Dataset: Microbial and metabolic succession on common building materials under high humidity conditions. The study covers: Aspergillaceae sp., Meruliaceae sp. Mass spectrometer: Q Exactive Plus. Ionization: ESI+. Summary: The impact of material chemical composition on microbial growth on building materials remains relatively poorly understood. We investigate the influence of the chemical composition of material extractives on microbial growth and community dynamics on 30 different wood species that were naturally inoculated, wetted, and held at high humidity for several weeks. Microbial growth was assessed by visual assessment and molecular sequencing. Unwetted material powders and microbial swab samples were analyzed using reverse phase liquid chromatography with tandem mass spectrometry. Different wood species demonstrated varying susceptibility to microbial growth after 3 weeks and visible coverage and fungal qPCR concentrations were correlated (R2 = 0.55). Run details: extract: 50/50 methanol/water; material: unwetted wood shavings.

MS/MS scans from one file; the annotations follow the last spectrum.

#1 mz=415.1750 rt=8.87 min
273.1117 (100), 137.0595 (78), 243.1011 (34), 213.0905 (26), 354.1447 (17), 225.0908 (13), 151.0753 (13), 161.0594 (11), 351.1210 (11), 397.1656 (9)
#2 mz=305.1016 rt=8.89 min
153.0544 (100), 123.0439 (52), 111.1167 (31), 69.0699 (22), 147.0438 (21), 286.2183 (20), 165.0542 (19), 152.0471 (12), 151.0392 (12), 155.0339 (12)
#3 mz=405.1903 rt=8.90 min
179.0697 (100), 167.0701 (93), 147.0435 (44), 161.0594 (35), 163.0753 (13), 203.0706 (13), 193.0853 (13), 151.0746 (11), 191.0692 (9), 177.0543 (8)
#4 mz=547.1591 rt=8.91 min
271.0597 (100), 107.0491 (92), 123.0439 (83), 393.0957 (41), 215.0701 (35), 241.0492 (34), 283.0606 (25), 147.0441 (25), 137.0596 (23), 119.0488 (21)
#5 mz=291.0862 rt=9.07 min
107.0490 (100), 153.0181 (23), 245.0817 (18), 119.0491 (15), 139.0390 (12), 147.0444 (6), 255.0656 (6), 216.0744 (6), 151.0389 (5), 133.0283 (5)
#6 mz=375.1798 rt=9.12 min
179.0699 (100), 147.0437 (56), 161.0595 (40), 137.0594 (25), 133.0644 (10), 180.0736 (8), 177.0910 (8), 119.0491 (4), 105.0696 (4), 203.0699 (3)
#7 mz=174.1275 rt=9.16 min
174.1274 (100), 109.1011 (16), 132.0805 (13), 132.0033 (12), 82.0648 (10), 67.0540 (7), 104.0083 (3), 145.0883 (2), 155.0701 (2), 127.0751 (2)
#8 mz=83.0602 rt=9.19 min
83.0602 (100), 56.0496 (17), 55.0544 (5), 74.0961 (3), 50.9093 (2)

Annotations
1 (415.1750): The ion is C23H27O7+.
Assigned peaks: m/z 137.0595 C8H9O2+ | m/z 151.0753 C9H11O2+ | m/z 161.0594 C10H9O2+ | m/z 213.0905 C14H13O2+ | m/z 225.0908 C15H13O2+ | m/z 243.1011 C15H15O3+ | m/z 273.1117 C16H17O4+ | m/z 351.1210 C21H19O5+ | m/z 354.1447 C21H22O5+• | m/z 397.1656 C23H25O6+
2 (305.1016): The ion is C16H17O6+. (p = 1.00).
Assigned peaks: m/z 69.0699 C5H9+ | m/z 123.0439 C7H7O2+ | m/z 147.0438 C9H7O2+ | m/z 151.0392 C8H7O3+ | m/z 152.0471 C8H8O3+• | m/z 153.0544 C8H9O3+ | m/z 155.0339 C7H7O4+ | m/z 165.0542 C9H9O3+
3 (405.1903): The ion is C22H29O7+.
Ranked candidates for C22H28O7 [M+H]+: COCC=Cc1ccc(OC(CO)C(OC)c2ccc(O)c(OC)c2)c(OC)c1 (5%) | C=CCc1cc(OC)c(OC(C)C(O)c2cc(OC)c(O)c(OC)c2)c(OC)c1 (5%) | COCC=Cc1ccc(OC(COC)C(O)c2ccc(O)c(OC)c2)c(OC)c1 (4%) | none of these (86%)
Assigned peaks: m/z 147.0435 C9H7O2+ | m/z 151.0746 C9H11O2+ | m/z 161.0594 C10H9O2+ | m/z 163.0753 C10H11O2+ | m/z 167.0701 C9H11O3+ | m/z 177.0543 C10H9O3+ | m/z 179.0697 C10H11O3+ | m/z 191.0692 C11H11O3+ | m/z 193.0853 C11H13O3+ | m/z 203.0706 C12H11O3+
4 (547.1591): Likely formula C30H26O10 ([M+H]+, ion C30H27O10+). Class: Flavonoids. (p = 0.95).
Assigned peaks: m/z 107.0491 C7H7O+ | m/z 119.0488 C8H7O+ | m/z 123.0439 C7H7O2+ | m/z 137.0596 C8H9O2+ | m/z 147.0441 C9H7O2+ | m/z 215.0701 C13H11O3+ | m/z 241.0492 C14H9O4+ | m/z 271.0597 C15H11O5+ | m/z 283.0606 C16H11O5+ | m/z 393.0957 C22H17O7+
5 (291.0862): Likely formula C15H14O6 ([M+H]+, ion C15H15O6+). (p = 0.99).
Assigned peaks: m/z 107.0490 C7H7O+ | m/z 119.0491 C8H7O+ | m/z 133.0283 C8H5O2+ | m/z 139.0390 C7H7O3+ | m/z 147.0444 C9H7O2+ | m/z 151.0389 C8H7O3+ | m/z 153.0181 C7H5O4+ | m/z 245.0817 C14H13O4+ | m/z 255.0656 C15H11O4+
6 (375.1798): The ion is C21H27O6+. (p = 0.99).
Assigned peaks: m/z 133.0644 C9H9O+ | m/z 137.0594 C8H9O2+ | m/z 147.0437 C9H7O2+ | m/z 161.0595 C10H9O2+ | m/z 177.0910 C11H13O2+ | m/z 179.0699 C10H11O3+
7 (174.1275): The ion is C12H16N+.
Assigned peaks: m/z 67.0540 C5H7+ | m/z 82.0648 C5H8N+ | m/z 109.1011 C8H13+ | m/z 132.0805 C9H10N+ | m/z 145.0883 C10H11N+• | m/z 174.1274 C12H16N+ precursor
8 (83.0602): Likely formula C4H6N2 ([M+H]+, ion C4H7N2+).
Ranked candidates for C4H6N2 [M+H]+: Fomepizole, Cc1cn[nH]c1 (38%) | 4-methylimidazole, Cc1cnc[nH]1 (7%) | none of these (55%)
Assigned peaks: m/z 56.0496 C3H6N+ | m/z 83.0602 C4H7N2+ precursor
